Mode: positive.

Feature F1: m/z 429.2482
429.2479 / 999 precursor | 283.1433 / 188 | 250.1164 / 188 | 249.1128 / 163 | 216.1308 / 92 | 215.1277 / 626 C11H19O4+ | 197.1170 / 100 C11H17O3+ | 163.0387 / 165 C9H7O3+ | 147.0649 / 190 C6H11O4+ | 129.0545 / 415 C6H9O3+ | 111.0441 / 613 C6H7O2+ | 101.0599 / 337 C5H9O2+ | 83.0494 / 133 C5H7O+ | 69.0702 / 439 C5H9+
Ion formula C22H37O8+; adduct and structure open. Retention 1930 s.

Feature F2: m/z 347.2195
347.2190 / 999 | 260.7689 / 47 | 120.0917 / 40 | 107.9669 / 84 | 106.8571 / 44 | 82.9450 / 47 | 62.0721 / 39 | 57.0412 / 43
Unknown. Retention 2003 s.

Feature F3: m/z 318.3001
318.2999 / 999 precursor | 300.2882 / 13 C18H38NO2+ | 271.2828 / 63 | 270.2790 / 321 C17H36NO+ | 122.0812 / 70 C4H12NO3+ | 118.0863 / 48 C5H12NO2+ | 88.0759 / 151 C4H10NO+ | 86.0602 / 14 C4H8NO+ | 85.1014 / 20 C6H13+ | 74.0604 / 93 C3H8NO+ | 71.0858 / 27 C5H11+ | 58.0656 / 40 C3H8N+ | 57.0703 / 43 C4H9+ | 56.0499 / 51 C3H6N+
Ion formula C18H40NO3+; adduct and structure open. Class: Organonitrogen compounds. Retention 1953 s.

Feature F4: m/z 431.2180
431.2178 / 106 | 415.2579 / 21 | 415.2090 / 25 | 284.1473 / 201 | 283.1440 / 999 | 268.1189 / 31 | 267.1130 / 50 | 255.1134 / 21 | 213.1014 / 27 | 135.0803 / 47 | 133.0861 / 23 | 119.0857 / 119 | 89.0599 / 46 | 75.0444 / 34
Not annotated. Retention 1921 s.

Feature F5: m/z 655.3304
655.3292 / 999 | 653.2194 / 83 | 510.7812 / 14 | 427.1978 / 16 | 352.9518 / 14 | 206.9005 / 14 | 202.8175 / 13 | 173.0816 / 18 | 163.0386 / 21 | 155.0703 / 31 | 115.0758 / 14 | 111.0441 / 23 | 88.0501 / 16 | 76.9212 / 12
No annotation. Retention 1998 s.

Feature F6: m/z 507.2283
257.1365 / 45 | 256.1330 / 309 C16H18NO2+ | 252.1016 / 59 C16H14NO2+ | 239.1259 / 226 | 238.1225 / 999 C16H16NO+ (piece *CC(Cc1ccccc1)NC(=O)c1ccccc1) | 224.1070 / 149 C15H14NO+ (piece *C(Cc1ccccc1)NC(=O)c1ccccc1) | 134.0962 / 77 C9H12N+ | 122.0601 / 130 C7H8NO+ (piece *NC(=O)c1ccccc1) | 118.0733 / 36 | 117.0699 / 363 C9H9+ | 106.0370 / 49 | 105.0336 / 873 C7H5O+ benzoyl | 91.0545 / 50 | 79.0546 / 33
Asperphenamate, C32H30N2O4, [M+H]+, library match (level 2). SMILES O=C(NC(COC(=O)C(Cc1ccccc1)NC(=O)c1ccccc1)Cc1ccccc1)c1ccccc1. Class: Organic acids and derivatives / Carboxylic acids and derivatives. Retention 1961 s.

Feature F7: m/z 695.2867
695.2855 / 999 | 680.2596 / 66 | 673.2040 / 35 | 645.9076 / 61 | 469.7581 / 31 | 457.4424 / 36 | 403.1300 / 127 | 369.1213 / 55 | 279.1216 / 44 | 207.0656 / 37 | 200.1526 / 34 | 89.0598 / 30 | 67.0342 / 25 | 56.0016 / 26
No confident match or formula. Retention 1988 s.

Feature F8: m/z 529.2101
529.2097 / 999 precursor | 293.0974 / 141 | 292.0943 / 710 C16H15NNaO3+ | 287.9001 / 17 | 261.1075 / 21 | 260.1055 / 63 C16H15NNaO+ | 239.1261 / 55 | 238.1453 / 21 | 238.1224 / 238 C16H16NO+ | 145.8530 / 19 | 122.0602 / 55 C7H8NO+ | 117.0700 / 169 C9H9+ | 105.0335 / 151 C7H5O+ | 80.9478 / 17
Level 3: C32H30N2O4 | [M+Na]+ | Asperphenamate or isomer | O=C(NC(COC(=O)C(Cc1ccccc1)NC(=O)c1ccccc1)Cc1ccccc1)c1ccccc1. Compound class: Carboxylic acids and derivatives. Retention 1960 s.

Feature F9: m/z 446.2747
430.2518 / 268 | 429.2482 / 999 C22H37O8+ | 301.2006 / 48 C16H29O5+ | 216.1313 / 67 | 215.1277 / 556 C11H19O4+ | 197.1174 / 67 C11H17O3+ | 179.1062 / 42 C11H15O2+ | 147.0651 / 132 C6H11O4+ | 129.0546 / 305 C6H9O3+ | 119.0856 / 92 C9H11+ | 111.0442 / 344 C6H7O2+ | 101.0598 / 166 C5H9O2+ | 83.0494 / 55 C5H7O+ | 69.0703 / 221 C5H9+
Ion formula C22H40NO8+; adduct and structure open. Retention 1931 s.

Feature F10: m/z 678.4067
644.3718 / 227 | 643.3692 / 633 C33H55O12+ | 557.2964 / 138 | 430.2505 / 152 | 429.2483 / 466 C22H37O8+ | 301.2013 / 164 C16H29O5+ | 216.1307 / 145 | 215.1277 / 999 C11H19O4+ | 197.1178 / 122 C11H17O3+ | 147.0650 / 251 C6H11O4+ | 129.0546 / 469 C6H9O3+ | 111.0441 / 545 C6H7O2+ | 101.0597 / 260 C5H9O2+ | 69.0703 / 209 C5H9+
Likely formula C33H56O13 ([M+NH4]+, ion C33H60NO13+). Class: Carboxylic acids and derivatives. Retention 1996 s.

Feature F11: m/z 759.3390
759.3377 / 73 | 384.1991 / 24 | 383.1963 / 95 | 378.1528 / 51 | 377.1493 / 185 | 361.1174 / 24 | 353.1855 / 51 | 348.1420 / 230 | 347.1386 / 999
Not annotated. Retention 1984 s.

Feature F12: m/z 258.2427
258.2432 / 283 precursor | 240.2322 / 37 | 227.2005 / 72 C14H27O2+ | 95.0859 / 36 | 85.1015 / 25 | 77.0793 / 31 | 76.0760 / 999 C3H10NO+ | 71.0859 / 36 | 58.0656 / 298 C3H8N+ | 57.0703 / 64 C4H9+
Likely formula C15H31NO2 ([M+H]+, ion C15H32NO2+). Retention 1933 s.
Candidates for C15H31NO2 [M+H]+, with the chance of each: Lauric isopropanolamide, CCCCCCCCCCCC(=O)NCC(C)O: 30% | N-(3-hydroxypropyl)dodecanamide, CCCCCCCCCCCC(=O)NCCCO: 3% | not listed: 67%

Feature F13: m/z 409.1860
250.1153 / 181 | 249.1120 / 999 C14H17O4+ | 229.1434 / 77 C12H21O4+ | 181.0494 / 142 C9H9O4+ | 164.0418 / 75 | 163.0388 / 670 C9H7O3+ | 143.0708 / 37 | 129.0546 / 68 C6H9O3+ | 115.0753 / 119 C6H11O2+ | 111.0440 / 136 C6H7O2+ | 83.0494 / 58 C5H7O+ | 73.0652 / 42 C4H9O+ | 69.0703 / 275 C5H9+ | 55.0546 / 43 C4H7+
Ion formula C21H29O8+; adduct and structure open. This ion alone may not settle the call. Retention 1929 s.

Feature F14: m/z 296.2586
296.2586 / 488 precursor | 280.2356 / 198 | 279.2315 / 894 C18H31O2+ | 250.9389 / 205 | 169.1219 / 389 C10H17O2+ | 153.1274 / 157 C10H17O+ | 135.1167 / 262 C10H15+ | 127.1117 / 855 C8H15O+ | 123.1168 / 177 C9H15+ | 109.1011 / 389 C8H13+ | 95.0857 / 436 C7H11+ | 81.0701 / 376 C6H9+ | 67.0546 / 239 C5H7+ | 57.0704 / 999 C4H9+
Ion formula C18H34NO2+; adduct and structure open. Retention 1999 s.

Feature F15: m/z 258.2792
258.2790 / 999 precursor | 256.2654 / 10 | 240.2682 / 35 C16H34N+ | 240.2326 / 11 | 227.2008 / 30 | 109.1012 / 11 | 95.0855 / 16 | 85.1013 / 39 C6H13+ | 77.0791 / 14 | 76.0760 / 436 C3H10NO+ | 71.0858 / 61 C5H11+ | 62.0605 / 74 C2H8NO+ | 58.0656 / 158 C3H8N+ | 57.0704 / 81 C4H9+
Likely formula C16H35NO ([M+H]+, ion C16H36NO+). Retention 1937 s.

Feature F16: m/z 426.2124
409.1856 / 53 C21H29O8+ | 395.1697 / 67 C20H27O8+ | 250.1155 / 160 | 249.1120 / 999 C14H17O4+ | 229.1431 / 103 C12H21O4+ | 181.0493 / 91 C9H9O4+ | 164.0421 / 42 | 163.0388 / 452 C9H7O3+ | 161.0804 / 45 C7H13O4+ | 143.0702 / 46 C7H11O3+ | 129.0544 / 53 C6H9O3+ | 115.0754 / 106 C6H11O2+ | 111.0441 / 141 C6H7O2+ | 69.0702 / 203 C5H9+
Likely formula C21H28O8 ([M+NH4]+, ion C21H32NO8+). Retention 1934 s.

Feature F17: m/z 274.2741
274.2741 / 999 precursor | 256.2645 / 43 C16H34NO+ | 235.1700 / 23 | 231.2508 / 63 | 230.2479 / 255 C14H32NO+ | 171.1189 / 34 | 106.0863 / 57 C4H12NO2+ | 102.0915 / 38 C5H12NO+ | 88.0758 / 98 C4H10NO+ | 71.0858 / 35 C5H11+ | 70.0653 / 41 C4H8N+ | 62.0604 / 30 C2H8NO+ | 58.0653 / 29 C3H8N+ | 57.0703 / 65 C4H9+
C16H35NO2, [M+H]+: Lauryldiethanolamine or an isomer (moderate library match). CCCCCCCCCCCCN(CCO)CCO The spectrum does not place double bonds or branches. Retention 1940 s.

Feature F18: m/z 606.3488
443.2639 / 349 C23H39O8+ | 442.1570 / 168 | 441.1525 / 172 | 429.2484 / 224 C22H37O8+ | 230.1465 / 154 | 229.1432 / 999 C12H21O4+ | 215.1276 / 888 C11H19O4+ | 161.0804 / 174 C7H13O4+ | 143.0697 / 228 C7H11O3+ | 129.0545 / 421 C6H9O3+ | 115.0756 / 199 C6H11O2+ | 111.0442 / 700 C6H7O2+ | 101.0598 / 167 C5H9O2+ | 69.0702 / 364 C5H9+
Likely formula C29H48O12 ([M+NH4]+, ion C29H52NO12+). Retention 1982 s.

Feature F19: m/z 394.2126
394.2143 / 210 precursor | 380.1717 / 212 | 379.1653 / 72 | 378.1548 / 108 | 377.1488 / 185 | 376.2597 / 123 | 362.1487 / 56 | 319.1436 / 62 C20H19N2O2+ | 279.1491 / 94 C18H19N2O+ | 251.1180 / 61 C16H15N2O+ | 212.0940 / 54 | 145.0841 / 94 | 144.0806 / 999 C10H10N+ | 75.0444 / 77 C3H7O2+
Ion formula C23H28N3O3+; adduct and structure open. Retention 1916 s.

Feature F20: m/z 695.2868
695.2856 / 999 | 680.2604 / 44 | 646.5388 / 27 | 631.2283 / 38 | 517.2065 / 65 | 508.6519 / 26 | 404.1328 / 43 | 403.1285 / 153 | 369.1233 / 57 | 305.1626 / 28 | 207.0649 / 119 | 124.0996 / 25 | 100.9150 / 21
Unknown. Retention 1992 s.

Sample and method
Species: Mitragyna speciosa
Instrument: Q Exactive Plus
Strain: red vein
Material: leaf
Method: positive mode, Q Exactive Plus
Data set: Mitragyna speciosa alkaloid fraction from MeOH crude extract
